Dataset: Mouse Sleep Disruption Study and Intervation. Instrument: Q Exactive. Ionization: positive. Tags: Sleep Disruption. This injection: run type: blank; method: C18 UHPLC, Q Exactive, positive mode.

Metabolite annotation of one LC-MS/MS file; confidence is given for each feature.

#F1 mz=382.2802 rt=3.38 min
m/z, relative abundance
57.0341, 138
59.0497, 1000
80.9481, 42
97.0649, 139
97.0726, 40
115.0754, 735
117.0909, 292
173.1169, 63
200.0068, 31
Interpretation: Ion C18H40NO7+, likely [M+NH4]+ of C18H36O7; structure open.
Peak assignments: 173.1169 C9H17O3+; 117.0909 C6H13O2+; 115.0754 C6H11O2+; 97.0649 C6H9O+; 59.0497 C3H7O+; 57.0341 C3H5O+

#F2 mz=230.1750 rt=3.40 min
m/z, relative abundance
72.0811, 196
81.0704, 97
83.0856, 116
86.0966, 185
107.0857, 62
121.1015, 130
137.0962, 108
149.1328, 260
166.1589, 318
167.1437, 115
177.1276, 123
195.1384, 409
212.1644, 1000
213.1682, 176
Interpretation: Ion C12H24NO3+, likely [M+H]+ of C12H23NO3; structure open. Class: Fatty Acyls.
Chance of each structure for C12H23NO3 [M+H]+: 12-amino-12-oxododecanoic acid, NC(=O)CCCCCCCCCCC(=O)O (in silico): 0.21; not listed: 0.79
Peak assignments: 212.1644 C12H22NO2+ (H2O lost); 195.1384 C12H19O2+ (H2O + NH3 lost); 177.1276 C12H17O+ (2 H2O + NH3 lost); 167.1437 C11H19O+ (CH5NO2 lost); 166.1589 C11H20N+ (CH2O2 + H2O lost); 149.1328 C11H17+ (CH7NO3 lost); 137.0962 C9H13O+ (C3H11NO2 lost); 121.1015 C9H13+; 107.0857 C8H11+; 86.0966 C5H12N+; 83.0856 C6H11+; 81.0704 C6H9+; 72.0811 C4H10N+

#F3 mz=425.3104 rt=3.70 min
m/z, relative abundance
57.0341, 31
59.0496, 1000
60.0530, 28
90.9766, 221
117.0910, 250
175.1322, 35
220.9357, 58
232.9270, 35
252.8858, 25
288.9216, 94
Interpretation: PPG (7), CC(O)COC(C)COC(C)COC(C)COC(C)COC(C)COC(C)CO; C21H44O8, [M+H]+. No standard was run. Class: Organooxygen compounds.
Chance of each structure for C21H44O8 [M+H]+: PPG (7), CC(O)COC(C)COC(C)COC(C)COC(C)COC(C)COC(C)CO: 0.94; not listed: 0.06
Peak assignments: 117.0910 C6H13O2+; 59.0496 C3H7O+

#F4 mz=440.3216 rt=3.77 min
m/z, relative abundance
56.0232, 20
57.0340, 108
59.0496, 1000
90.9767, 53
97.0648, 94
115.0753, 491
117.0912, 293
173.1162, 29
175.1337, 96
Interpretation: Ion C21H46NO8+, likely [M+NH4]+ of C21H42O8; structure open. Class: Organooxygen compounds.
Chance of each structure for C21H42O8 [M+NH4]+: CC(O)COC(C)COC(C)COC(C)COC(C)COC(C)COCC1CO1 (in silico): 0.10; CC(=O)COC(C)COC(C)COC(C)COC(C)COC(C)COC(C)CO (in silico): 0.03; not listed: 0.87
Peak assignments: 175.1337 C9H19O3+; 117.0912 C6H13O2+; 115.0753 C6H11O2+; 97.0648 C6H9O+; 59.0496 C3H7O+; 57.0340 C3H5O+

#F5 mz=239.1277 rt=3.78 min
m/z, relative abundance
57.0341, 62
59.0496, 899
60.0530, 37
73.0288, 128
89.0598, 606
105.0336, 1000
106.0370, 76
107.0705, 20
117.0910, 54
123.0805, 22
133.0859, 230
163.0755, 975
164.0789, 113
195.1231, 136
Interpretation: Ion C13H19O4+, likely [M+H]+ of C13H18O4; structure open.
Chance of each structure for C13H18O4 [M+H]+: 2-[2-(2-methoxyethoxy)ethoxy]-1-phenylethanone, COCCOCCOCC(=O)c1ccccc1: 0.14; 1-(2-hydroxypropoxy)propan-2-yl benzoate, CC(O)COCC(C)OC(=O)c1ccccc1: 0.09; not listed: 0.77
Peak assignments: 163.0755 C10H11O2+ (C3H8O2 lost); 133.0859 C6H13O3+; 117.0910 C6H13O2+; 105.0336 C7H5O+; 89.0598 C4H9O2+; 73.0288 C3H5O2+; 59.0496 C3H7O+; 57.0341 C3H5O+

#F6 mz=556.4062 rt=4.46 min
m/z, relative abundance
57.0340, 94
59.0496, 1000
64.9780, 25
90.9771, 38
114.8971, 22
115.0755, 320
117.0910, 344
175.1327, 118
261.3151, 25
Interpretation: Ion C27H58NO10+, likely [M+NH4]+ of C27H54O10; structure open.
Chance of each structure for C27H54O10 [M+NH4]+: CC(O)COC(C)COC(C)COC(C)COC(C)COC(C)COC(C)COC(C)COCC1CO1 (in silico): 0.11; CC(CO)OCC(C)OCC(C)OCC(C)OCC(C)OCC(C)OCC(C)OCC(C)OCC1CO1 (in silico): 0.03; not listed: 0.86
Peak assignments: 175.1327 C9H19O3+; 117.0910 C6H13O2+; 115.0755 C6H11O2+; 59.0496 C3H7O+; 57.0340 C3H5O+

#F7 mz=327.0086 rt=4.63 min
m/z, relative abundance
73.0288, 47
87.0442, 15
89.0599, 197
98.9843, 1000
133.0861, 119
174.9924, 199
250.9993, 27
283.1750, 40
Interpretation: The ion is C9H19Cl3O4P+. Class: Organic phosphoric acids and derivatives.
Chance of each structure for C9H18Cl3O4P [M+H]+: Tris(1-chloro-2-propyl)phosphate, CC(CCl)OP(=O)(OC(C)CCl)OC(C)CCl: 0.28; bis(1-chloropropan-2-yl) 2-chloropropyl phosphate, CC(Cl)COP(=O)(OC(C)CCl)OC(C)CCl: 0.05; Tris(2-chloropropyl) phosphate, CC(Cl)COP(=O)(OCC(C)Cl)OCC(C)Cl: 0.04; not listed: 0.63

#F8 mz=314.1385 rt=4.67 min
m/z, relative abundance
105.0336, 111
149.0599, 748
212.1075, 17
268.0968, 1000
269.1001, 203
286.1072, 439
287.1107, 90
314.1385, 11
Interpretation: The ion is C18H20NO4+.
Peak assignments: 314.1385 C18H20NO4+ precursor; 286.1072 C16H16NO4+ (C2H4 lost); 268.0968 C16H14NO3+ (C2H6O lost); 149.0599 C9H9O2+; 105.0336 C7H5O+

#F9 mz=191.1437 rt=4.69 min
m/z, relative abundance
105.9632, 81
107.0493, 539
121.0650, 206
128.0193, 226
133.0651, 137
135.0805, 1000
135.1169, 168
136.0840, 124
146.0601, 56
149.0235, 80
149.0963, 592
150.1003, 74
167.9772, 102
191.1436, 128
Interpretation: The ion is C13H19O+.
Peak assignments: 191.1436 C13H19O+ precursor; 149.0963 C10H13O+ (C3H6 lost); 135.1169 C10H15+ (C3H4O lost); 135.0805 C9H11O+ (C4H8 lost); 133.0651 C9H9O+ (C4H10 lost); 121.0650 C8H9O+ (C5H10 lost); 107.0493 C7H7O+ (C6H12 lost)

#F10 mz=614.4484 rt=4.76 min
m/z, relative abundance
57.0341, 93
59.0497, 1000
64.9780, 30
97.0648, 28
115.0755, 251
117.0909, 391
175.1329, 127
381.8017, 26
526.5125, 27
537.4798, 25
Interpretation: Ion C30H64NO11+, likely [M+NH4]+ of C30H60O11; structure open.
Chance of each structure for C30H60O11 [M+NH4]+: CC(O)COC(C)COC(C)COC(C)COC(C)COC(C)COC(C)COC(C)COC(C)COCC1CO1 (in silico): 0.16; CC(CO)OCC(C)OCC(C)OCC(C)OCC(C)OCC(C)OCC(C)OCC(C)OCC(C)OCC1CO1 (in silico): 0.06; not listed: 0.78
Peak assignments: 175.1329 C9H19O3+; 117.0909 C6H13O2+; 115.0755 C6H11O2+; 59.0497 C3H7O+; 57.0341 C3H5O+

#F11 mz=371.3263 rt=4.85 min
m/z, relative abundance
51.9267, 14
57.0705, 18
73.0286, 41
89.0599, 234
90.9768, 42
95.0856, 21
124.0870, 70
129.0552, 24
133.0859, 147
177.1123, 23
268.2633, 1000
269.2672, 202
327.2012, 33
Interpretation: The ion is C21H43N2O3+.
Peak assignments: 268.2633 C17H34NO+; 73.0286 C3H5O2+

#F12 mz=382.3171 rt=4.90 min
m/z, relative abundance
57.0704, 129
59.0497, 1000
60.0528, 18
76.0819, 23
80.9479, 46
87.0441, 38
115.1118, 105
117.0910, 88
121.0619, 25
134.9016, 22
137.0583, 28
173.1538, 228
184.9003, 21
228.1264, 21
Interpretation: Ion C19H44NO6+, likely [M+NH4]+ of C19H40O6; structure open.
Chance of each structure for C19H40O6 [M+NH4]+: 5,8,11,14-tetramethyl-4,7,10,13,16-pentaoxaicosan-2-ol, CCCCOCC(C)OCC(C)OCC(C)OCC(C)OCC(C)O: 0.21; CCCCOC(C)COC(C)COC(C)COC(C)COC(C)CO: 0.10; CC(C)COC(C)COC(C)COC(C)COC(C)COC(C)CO: 0.06; not listed: 0.63
Peak assignments: 173.1538 C10H21O2+; 117.0910 C6H13O2+; 115.1118 C7H15O+; 59.0497 C3H7O+; 57.0704 C4H9+

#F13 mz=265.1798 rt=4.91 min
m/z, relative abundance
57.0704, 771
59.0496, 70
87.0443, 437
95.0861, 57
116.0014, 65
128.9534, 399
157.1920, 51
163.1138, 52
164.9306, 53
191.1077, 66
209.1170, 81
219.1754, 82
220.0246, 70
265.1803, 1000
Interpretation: Ion C16H25O3+, likely [M+H]+ of C16H24O3; structure open.
Peak assignments: 265.1803 C16H25O3+ precursor; 219.1754 C15H23O+ (CH2O2 lost); 209.1170 C12H17O3+ (C4H8 lost); 191.1077 C12H15O2+ (C4H10O lost); 95.0861 C7H11+; 87.0443 C4H7O2+; 59.0496 C3H7O+; 57.0704 C4H9+

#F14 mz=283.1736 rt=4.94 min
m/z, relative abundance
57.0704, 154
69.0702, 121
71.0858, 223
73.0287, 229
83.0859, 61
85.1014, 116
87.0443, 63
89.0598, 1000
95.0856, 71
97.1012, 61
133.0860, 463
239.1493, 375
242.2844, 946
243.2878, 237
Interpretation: The ion is C12H27O7+. May be an in-source fragment.
Peak assignments: 239.1493 C10H23O6+ (C2H4O lost); 133.0860 C6H13O3+; 97.1012 C7H13+; 95.0856 C7H11+; 89.0598 C4H9O2+; 87.0443 C4H7O2+; 85.1014 C6H13+; 83.0859 C6H11+; 73.0287 C3H5O2+; 71.0858 C5H11+; 69.0702 C5H9+; 57.0704 C4H9+

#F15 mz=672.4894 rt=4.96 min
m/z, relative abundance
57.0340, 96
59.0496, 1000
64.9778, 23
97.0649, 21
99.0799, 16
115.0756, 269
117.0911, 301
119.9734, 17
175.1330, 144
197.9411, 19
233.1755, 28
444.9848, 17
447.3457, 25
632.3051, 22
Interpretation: Ion C33H70NO12+, likely [M+NH4]+ of C33H66O12; structure open.
Chance of each structure for C33H66O12 [M+NH4]+: CC(O)COC(C)COC(C)COC(C)COC(C)COC(C)COC(C)COC(C)COC(C)COC(C)COCC1CO1 (in silico): 0.08; CC(CO)OCC(C)OCC(C)OCC(C)OCC(C)OCC(C)OCC(C)OCC(C)OCC(C)OCC(C)OCC1CO1 (in silico): 0.03; not listed: 0.89
Peak assignments: 175.1330 C9H19O3+; 117.0911 C6H13O2+; 115.0756 C6H11O2+; 59.0496 C3H7O+; 57.0340 C3H5O+

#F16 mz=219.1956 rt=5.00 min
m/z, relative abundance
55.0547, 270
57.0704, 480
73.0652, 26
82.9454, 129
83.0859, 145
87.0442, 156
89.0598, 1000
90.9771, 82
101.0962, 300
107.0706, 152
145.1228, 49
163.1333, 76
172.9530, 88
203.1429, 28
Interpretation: The ion is C12H27O3+.
Peak assignments: 163.1333 C8H19O3+ (C4H8 lost); 145.1228 C8H17O2+ (C4H10O lost); 107.0706 C4H11O3+; 101.0962 C6H13O+; 87.0442 C4H7O2+; 83.0859 C6H11+; 57.0704 C4H9+; 55.0547 C4H7+

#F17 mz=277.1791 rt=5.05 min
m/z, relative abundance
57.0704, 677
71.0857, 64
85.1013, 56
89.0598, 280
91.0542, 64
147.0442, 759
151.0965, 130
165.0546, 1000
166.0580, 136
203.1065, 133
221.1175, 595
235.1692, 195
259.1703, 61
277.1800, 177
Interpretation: The ion is C17H25O3+. Class: Cinnamic acids and derivatives.
Peak assignments: 277.1800 C17H25O3+ precursor; 259.1703 C17H23O2+ (H2O lost); 235.1692 C15H23O2+ (C2H2O lost); 221.1175 C13H17O3+ (C4H8 lost); 203.1065 C13H15O2+ (C4H10O lost); 165.0546 C9H9O3+; 147.0442 C9H7O2+; 91.0542 C7H7+; 85.1013 C6H13+; 71.0857 C5H11+; 57.0704 C4H9+

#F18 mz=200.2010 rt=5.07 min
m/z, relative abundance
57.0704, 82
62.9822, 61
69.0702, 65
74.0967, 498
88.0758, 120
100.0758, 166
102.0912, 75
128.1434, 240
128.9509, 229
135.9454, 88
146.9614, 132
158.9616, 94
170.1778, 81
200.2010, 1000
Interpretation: Ion C12H26NO+, likely [M+H]+ of C12H25NO; structure open.
Peak assignments: 200.2010 C12H26NO+ precursor; 128.1434 C8H18N+ (C4H8O lost); 102.0912 C5H12NO+ (C7H14 lost); 100.0758 C5H10NO+; 88.0758 C4H10NO+; 74.0967 C4H12N+; 69.0702 C5H9+; 57.0704 C4H9+

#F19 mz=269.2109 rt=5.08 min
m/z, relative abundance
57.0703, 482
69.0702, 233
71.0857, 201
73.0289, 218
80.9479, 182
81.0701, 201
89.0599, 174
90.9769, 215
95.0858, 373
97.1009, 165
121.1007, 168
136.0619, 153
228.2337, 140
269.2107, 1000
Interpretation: The ion is C16H29O3+.
Peak assignments: 269.2107 C16H29O3+ precursor; 121.1007 C9H13+; 97.1009 C7H13+; 95.0858 C7H11+; 81.0701 C6H9+; 73.0289 C3H5O2+; 71.0857 C5H11+; 69.0702 C5H9+; 57.0703 C4H9+

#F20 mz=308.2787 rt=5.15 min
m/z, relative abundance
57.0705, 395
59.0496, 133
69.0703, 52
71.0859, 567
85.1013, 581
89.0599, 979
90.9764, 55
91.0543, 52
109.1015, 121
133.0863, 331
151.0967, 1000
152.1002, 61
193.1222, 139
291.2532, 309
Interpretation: Ion C16H38NO4+, likely [M+NH4]+ of C16H34O4; structure open.
Chance of each structure for C16H34O4 [M+NH4]+: 2-[2-(2-decoxyethoxy)ethoxy]ethanol, CCCCCCCCCCOCCOCCOCCO: 0.49; 2-[2-[2-(8-methylnonoxy)ethoxy]ethoxy]ethanol, CC(C)CCCCCCCOCCOCCOCCO: 0.14; 2-[2-[2-(3-methylnonoxy)ethoxy]ethoxy]ethanol, CCCCCCC(C)CCOCCOCCOCCO: 0.06; 2-[2-[2-(7-methylnonoxy)ethoxy]ethoxy]ethanol, CCC(C)CCCCCCOCCOCCOCCO: 0.04; not listed: 0.27
Peak assignments: 291.2532 C16H35O4+ (NH3 lost); 151.0967 C6H15O4+; 109.1015 C8H13+; 91.0543 C7H7+; 85.1013 C6H13+; 71.0859 C5H11+; 69.0703 C5H9+; 59.0496 C3H7O+; 57.0705 C4H9+
